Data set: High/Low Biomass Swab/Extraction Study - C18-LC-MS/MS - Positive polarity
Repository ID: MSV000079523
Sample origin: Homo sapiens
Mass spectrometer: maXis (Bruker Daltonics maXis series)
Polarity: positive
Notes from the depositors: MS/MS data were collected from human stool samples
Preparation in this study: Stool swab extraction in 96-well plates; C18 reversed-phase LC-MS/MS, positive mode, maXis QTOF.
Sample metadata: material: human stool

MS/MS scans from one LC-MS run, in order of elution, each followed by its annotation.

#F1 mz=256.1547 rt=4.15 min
* 105.033 18 [C7H5O+]
* 106.036 2
* 117.092 10 [C6H13O2+]
* 148.130 3
* 160.993 4
* 163.076 100 [C10H11O2+]
* 164.079 12
* 179.000 6
* 194.126 2
* 197.082 3
* 209.062 2
* 212.202 10
* 225.097 2
* 239.129 20 [C13H19O4+]
* 239.170 5
* 240.130 5
Interpretation: C13H22NO4+; most likely C13H18O4 as [M+NH4]+. No structure assigned. Class: Benzene and substituted derivatives. Confidence 0.94.
Candidates for C13H18O4 [M+NH4]+, with the chance of each: 1-(2-hydroxypropoxy)propan-2-yl benzoate, CC(O)COCC(C)OC(=O)c1ccccc1 28% | 1-(1-hydroxypropan-2-yloxy)propan-2-yl benzoate, CC(CO)OCC(C)OC(=O)c1ccccc1 9% | 2-(2-hydroxypropoxy)propyl benzoate, CC(O)COC(C)COC(=O)c1ccccc1 7% | 2-(1-hydroxypropan-2-yloxy)propyl benzoate, CC(CO)OC(C)COC(=O)c1ccccc1 3% | other 53%

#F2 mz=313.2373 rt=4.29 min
* 81.075 13
* 105.034 13 [C7H5O+]
* 110.106 9
* 111.116 11 [C8H15+]
* 123.116 13 [C9H15+]
* 125.098 12
* 131.091 9
* 134.050 9
* 135.118 29 [C10H15+]
* 137.129 9
* 139.112 15 [C9H15O+]
* 142.122 10
* 143.090 9
* 147.116 17 [C11H15+]
* 149.060 100 [C9H9O2+]
* 151.112 15 [C10H15O+]
* 155.107 20 [C9H15O2+]
* 161.133 15 [C12H17+]
* 165.090 9 [C10H13O2+]
* 167.107 9 [C10H15O2+]
* 167.143 14 [C11H19O+]
* 173.116 28 [C9H17O3+]
* 189.112 17 [C9H17O4+]
* 193.160 9 [C13H21O+]
* 195.135 12
* 212.202 11
* 221.158 10
* 277.178 12
* 277.217 70 [C18H29O2+]
* 278.219 26
* 289.111 9
* 293.209 14
* 294.131 13
* 295.130 9
* 295.228 50 [C18H31O3+]
* 296.223 22
Interpretation: Best ion formula, uncertain: C18H33O4+. Confidence 0.77.

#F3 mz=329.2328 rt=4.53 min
* 97.098 16
* 107.062 9
* 125.094 11
* 127.110 9
* 135.117 10 [C10H15+]
* 139.109 18
* 149.060 33 [C9H9O2+]
* 155.106 11 [C9H15O2+]
* 156.999 9
* 157.121 33 [C9H17O2+]
* 158.125 10
* 163.112 15 [C11H15O+]
* 167.104 14
* 171.104 16
* 173.119 13 [C9H17O3+]
* 175.109 13
* 189.114 13
* 193.123 24
* 211.133 100 [C12H19O3+]
* 212.135 11
* 216.094 9
* 225.145 12
* 228.087 9
* 229.152 10
* 231.100 11
* 275.202 18 [C18H27O2+]
* 277.214 11
* 291.199 12
* 293.212 99 [C18H29O3+]
* 294.216 12
* 295.229 17
* 310.204 12
* 311.221 60 [C18H31O4+]
* 311.278 10
* 312.229 16
* 327.128 10
Interpretation: C18H33O5+; most likely C18H32O5 as [M+H]+. No structure assigned. Confidence 0.80.

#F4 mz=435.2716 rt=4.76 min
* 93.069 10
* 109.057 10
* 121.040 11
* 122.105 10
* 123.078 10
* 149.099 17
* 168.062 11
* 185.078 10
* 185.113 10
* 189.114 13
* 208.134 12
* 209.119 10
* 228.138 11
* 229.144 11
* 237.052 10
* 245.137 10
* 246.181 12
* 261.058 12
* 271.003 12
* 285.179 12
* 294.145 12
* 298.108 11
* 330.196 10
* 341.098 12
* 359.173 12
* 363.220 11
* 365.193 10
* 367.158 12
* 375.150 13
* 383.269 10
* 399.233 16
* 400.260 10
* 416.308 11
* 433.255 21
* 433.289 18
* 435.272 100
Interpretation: Unknown.

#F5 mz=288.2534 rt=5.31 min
* 88.075 21 [C4H10NO+]
* 95.084 3
* 106.086 91 [C4H12NO2+]
* 107.089 3
* 227.201 28 [C14H27O2+]
* 228.202 3
* 270.243 6 [C16H32NO2+]
* 288.254 100 [C16H34NO3+ precursor]
Interpretation: Lauryl diethanolamide, CCCCCCCCCCCC(=O)N(CCO)CCO or a close isomer (C16H33NO3, [M+H]+). Class: Fatty Acyls. Confidence 0.96.
Candidates for C16H33NO3 [M+H]+, with the chance of each: Lauryl diethanolamide, CCCCCCCCCCCC(=O)N(CCO)CCO 15% | other 85%

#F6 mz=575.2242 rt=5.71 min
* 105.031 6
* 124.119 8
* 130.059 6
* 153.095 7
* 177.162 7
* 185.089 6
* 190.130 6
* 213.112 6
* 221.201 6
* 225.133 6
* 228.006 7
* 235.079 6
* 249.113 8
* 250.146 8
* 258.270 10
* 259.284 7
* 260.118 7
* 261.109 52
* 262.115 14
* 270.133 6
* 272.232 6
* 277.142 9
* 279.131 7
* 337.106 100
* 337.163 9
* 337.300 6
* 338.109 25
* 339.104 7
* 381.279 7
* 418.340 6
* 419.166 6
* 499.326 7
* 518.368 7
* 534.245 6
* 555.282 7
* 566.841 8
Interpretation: No confident match or formula.

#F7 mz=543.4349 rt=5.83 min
* 90.055 36 [C3H8NO2+]
* 95.087 4
* 165.165 2
* 183.172 4
* 253.858 2
* 272.223 100 [C15H30NO3+]
* 272.777 2
* 273.227 26
* 274.228 4
* 498.487 3
Interpretation: Ion formula C30H59N2O6+; adduct and structure open. Confidence 0.99.

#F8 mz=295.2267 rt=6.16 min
* 81.069 9 [C6H9+]
* 93.068 11
* 95.086 6 [C7H11+]
* 97.066 8
* 97.103 9
* 99.080 23 [C6H11O+]
* 105.035 9 [C7H5O+]
* 107.027 6
* 107.085 12 [C8H11+]
* 111.115 6
* 113.099 6
* 119.090 9
* 121.101 14 [C9H13+]
* 131.088 7
* 135.118 27 [C10H15+]
* 137.134 5 [C10H17+]
* 141.090 5 [C8H13O2+]
* 149.135 8
* 151.146 6
* 160.126 5
* 160.993 5
* 179.144 66 [C12H19O+]
* 180.145 19
* 186.230 6
* 191.148 8
* 195.139 10 [C12H19O2+]
* 213.163 6 [C16H21+]
* 221.156 8
* 233.226 5 [C17H29+]
* 259.206 7 [C18H27O+]
* 275.097 6
* 277.095 5
* 277.217 100 [C18H29O2+]
* 278.217 21
* 279.231 5
* 295.223 16
Interpretation: C18H31O3+; most likely C18H30O3 as [M+H]+. No structure assigned. Confidence 0.91.

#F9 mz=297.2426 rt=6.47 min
* 81.070 13 [C6H9+]
* 95.086 21 [C7H11+]
* 109.102 32 [C8H13+]
* 123.078 13
* 123.117 23 [C9H15+]
* 136.119 12
* 139.113 20 [C9H15O+]
* 141.094 16
* 149.131 12 [C11H17+]
* 151.112 12 [C10H15O+]
* 151.146 19
* 153.086 13
* 155.143 21 [C10H19O+]
* 163.071 12
* 163.112 12 [C11H15O+]
* 169.123 50 [C10H17O2+]
* 169.180 16
* 170.125 21
* 177.167 14
* 181.160 16 [C12H21O+]
* 191.146 12
* 195.139 12 [C12H19O2+]
* 205.095 12
* 225.981 12
* 227.169 12
* 239.123 13
* 244.211 12
* 251.238 23 [C17H31O+]
* 252.261 13
* 255.143 13
* 263.241 12
* 278.126 13
* 278.156 14
* 279.233 100 [C18H31O2+]
* 280.242 24
* 297.245 26 [C18H33O3+ precursor]
Interpretation: Ion formula C18H33O3+; adduct and structure open. Confidence 0.98.

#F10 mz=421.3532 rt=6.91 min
* 85.101 9 [C6H13+]
* 89.061 34
* 90.064 5
* 97.105 6
* 99.117 4 [C7H15+]
* 112.864 3
* 113.131 12 [C8H17+]
* 117.091 3 [C6H13O2+]
* 127.147 4 [C9H19+]
* 133.086 63
* 134.089 4
* 141.171 3
* 144.077 3
* 151.096 10 [C6H15O4+]
* 167.104 4
* 177.112 26
* 181.196 4
* 183.210 12 [C13H27+]
* 184.214 3
* 195.124 6 [C8H19O5+]
* 221.140 3
* 222.142 4
* 239.150 100 [C10H23O6+]
* 239.192 5
* 240.154 13
* 241.153 3
* 247.174 3
* 271.262 7
* 274.171 3
* 303.276 3
* 311.759 3
* 315.290 6
* 329.691 3
* 359.252 4
* 378.329 3
* 421.354 79 [C23H49O6+ precursor]
Interpretation: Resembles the [M+H]+ spectrum of Laureth-5 (CCCCCCCCCCCCOCCOCCOCCOCCOCCO, m/z 407.3367); the precursor differs by +CH2. Likely C23H48O6, observed as [M+H]+. Probably one more CH2 (methylated form or homolog); the site is not known. The scaffold is a hypothesis.

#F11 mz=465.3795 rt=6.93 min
* 85.101 5 [C6H13+]
* 89.060 29
* 90.063 5
* 111.117 5 [C8H15+]
* 113.133 8 [C8H17+]
* 127.149 5 [C9H19+]
* 133.087 69
* 134.089 6
* 141.163 4
* 177.112 30
* 178.117 5
* 183.211 16 [C13H27+]
* 188.102 4
* 195.124 4 [C8H19O5+]
* 221.141 9
* 232.128 5
* 239.150 11 [C10H23O6+]
* 254.149 3
* 255.229 4
* 265.163 4 [C12H25O6+]
* 271.262 5 [C17H35O2+]
* 283.176 100 [C12H27O7+]
* 284.180 18
* 285.183 4
* 287.198 6
* 289.161 5
* 298.173 4
* 333.189 4
* 399.317 4
* 422.352 4
* 427.364 9
* 445.368 17
* 446.334 4
* 446.373 11
* 463.367 4
* 465.379 80 [C25H53O7+ precursor]
Interpretation: C25H53O7+; most likely C25H52O7 as [M+H]+. No structure assigned. Confidence 0.96.
Candidates for C25H52O7 [M+H]+, with the chance of each: CCCCCCCCCCCCCOCCOCCOCCOCCOCCOCCO 34% | CC(C)CCCCCCCCCCOCCOCCOCCOCCOCCOCCO 13% | other 53%

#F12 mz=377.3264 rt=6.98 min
* 83.089 2
* 85.101 5 [C6H13+]
* 89.060 21
* 99.115 7
* 107.071 4 [C4H11O3+]
* 113.133 4 [C8H17+]
* 127.148 6 [C9H19+]
* 133.087 19
* 151.095 7
* 177.113 4
* 178.116 3
* 183.211 4 [C13H27+]
* 195.123 100 [C8H19O5+]
* 196.127 8
* 259.179 2
* 377.327 32 [C21H45O5+ precursor]
Interpretation: C21H45O5+; most likely C21H44O5 as [M+H]+. No structure assigned. Confidence 0.95.
Candidates for C21H44O5 [M+H]+, with the chance of each: 2-[2-[2-(2-tridecoxyethoxy)ethoxy]ethoxy]ethanol, CCCCCCCCCCCCCOCCOCCOCCOCCO 43% | 2-[2-[2-[2-(11-methyldodecoxy)ethoxy]ethoxy]ethoxy]ethanol, CC(C)CCCCCCCCCCOCCOCCOCCOCCO 5% | other 52%

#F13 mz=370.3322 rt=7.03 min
* 87.007 9 [C3H3O3+]
* 88.075 20 [C4H10NO+]
* 97.099 8
* 106.087 81 [C4H12NO2+]
* 107.096 8
* 108.096 9
* 118.088 7 [C5H12NO2+]
* 121.106 12
* 135.118 9 [C10H15+]
* 142.088 8 [C7H12NO2+]
* 151.109 9
* 189.049 10
* 200.009 11
* 203.069 9
* 205.083 7
* 219.033 6
* 222.127 9
* 245.218 8
* 252.173 7
* 254.115 10
* 268.271 8
* 269.272 6
* 293.076 9
* 309.279 15 [C20H37O2+]
* 311.285 6
* 324.326 31 [C21H42NO+]
* 325.332 8
* 328.199 9
* 336.371 6
* 341.719 9
* 345.224 9
* 350.339 7
* 352.319 23 [C22H42NO2+]
* 353.223 8
* 368.380 8
* 370.333 100 [C22H44NO3+ precursor]
Interpretation: Ion formula C22H44NO3+; adduct and structure open. Confidence 0.98.

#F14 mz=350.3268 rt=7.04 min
* 85.102 4 [C6H13+]
* 87.042 2
* 89.059 25
* 91.062 2
* 98.974 3
* 107.071 2
* 110.984 3
* 111.091 3
* 113.132 3
* 133.086 12
* 133.102 3
* 134.090 3
* 151.097 100 [C6H15O4+]
* 152.099 15
* 179.000 3
* 183.179 2
* 183.208 4
* 189.043 3
* 203.026 2
* 217.086 3
* 220.093 3
* 229.157 2
* 230.158 3
* 235.174 3
* 239.132 2
* 241.039 2
* 251.081 2
* 283.182 3
* 304.232 2
* 322.061 3
* 333.301 52 [C19H41O4+]
* 333.363 2
* 334.304 13
* 335.312 4
* 340.203 2
* 341.191 3
Interpretation: C19H44NO4+; most likely C19H40O4 as [M+NH4]+. No structure assigned. Class: Organooxygen compounds. Confidence 0.94.
Candidates for C19H40O4 [M+NH4]+, with the chance of each: 2-[2-(2-tridecoxyethoxy)ethoxy]ethanol, CCCCCCCCCCCCCOCCOCCOCCO 50% | other 50%

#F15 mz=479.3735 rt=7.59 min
* 133.083 10
* 133.103 10
* 137.136 11
* 143.087 15
* 163.152 11
* 172.086 12
* 173.131 12 [C13H17+]
* 177.114 12
* 177.121 11
* 183.120 10
* 197.136 11
* 205.117 10
* 221.133 14 [C17H17+]
* 229.203 10
* 243.139 15 [C16H19O2+]
* 277.238 10 [C15H33O4+]
* 283.265 10 [C18H35O2+]
* 285.179 11
* 297.204 14 [C17H29O4+]
* 325.296 13
* 329.305 10 [C20H41O3+]
* 397.339 15
* 401.346 20 [C27H45O2+]
* 425.339 34 [C29H45O2+]
* 437.240 12
* 441.345 15
* 441.857 11
* 443.353 100 [C29H47O3+]
* 444.359 27
* 445.362 19
* 450.293 10
* 459.343 11
* 461.364 67 [C29H49O4+]
* 462.363 15
* 463.375 21
* 469.836 10
Interpretation: Best ion formula, uncertain: C29H51O5+. Confidence 0.86.

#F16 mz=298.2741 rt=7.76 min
* 81.069 4 [C6H9+]
* 85.101 5 [C6H13+]
* 89.060 4
* 95.088 10
* 96.089 5
* 97.101 12 [C7H13+]
* 98.070 5
* 99.116 4 [C7H15+]
* 103.074 10 [C5H11O2+]
* 107.087 4 [C8H11+]
* 109.103 11
* 110.104 4
* 121.101 4 [C9H13+]
* 123.119 4
* 125.134 7 [C9H17+]
* 135.113 4
* 136.127 4
* 137.134 4 [C10H17+]
* 145.124 6 [C8H17O2+]
* 163.149 8 [C12H19+]
* 173.198 6
* 179.184 5
* 181.157 4
* 187.170 9 [C11H23O2+]
* 190.111 5
* 196.178 5
* 215.200 7 [C13H27O2+]
* 239.188 8
* 239.237 43 [C16H31O+]
* 240.240 14
* 253.209 4
* 257.249 100 [C16H33O2+]
* 258.251 25
* 258.290 4
* 275.259 20
* 276.267 15
Interpretation: Ion formula C18H36NO2+; adduct and structure open. Confidence 0.95.

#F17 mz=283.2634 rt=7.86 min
* 81.069 22 [C6H9+]
* 83.084 16 [C6H11+]
* 85.103 18
* 94.035 11
* 95.084 21
* 97.065 17 [C6H9O+]
* 97.100 25 [C7H13+]
* 111.080 24 [C7H11O+]
* 111.117 39 [C8H15+]
* 113.132 16 [C8H17+]
* 121.104 19
* 123.117 13 [C9H15+]
* 125.096 22 [C8H13O+]
* 135.118 21 [C10H15+]
* 139.109 37
* 143.105 14 [C8H15O2+]
* 149.133 27 [C11H17+]
* 153.127 22 [C10H17O+]
* 163.148 28
* 167.148 13
* 177.163 25
* 181.158 31 [C12H21O+]
* 185.151 13
* 191.179 13
* 195.174 16 [C13H23O+]
* 199.169 19 [C12H23O2+]
* 199.202 13
* 209.188 16 [C14H25O+]
* 213.183 27
* 217.860 11
* 226.176 10
* 247.243 68 [C18H31+]
* 248.245 18
* 265.253 100 [C18H33O+]
* 266.257 25
* 283.265 34 [C18H35O2+ precursor]
Interpretation: Ion formula C18H35O2+; adduct and structure open. Class: Fatty Acyls. Confidence 1.00.
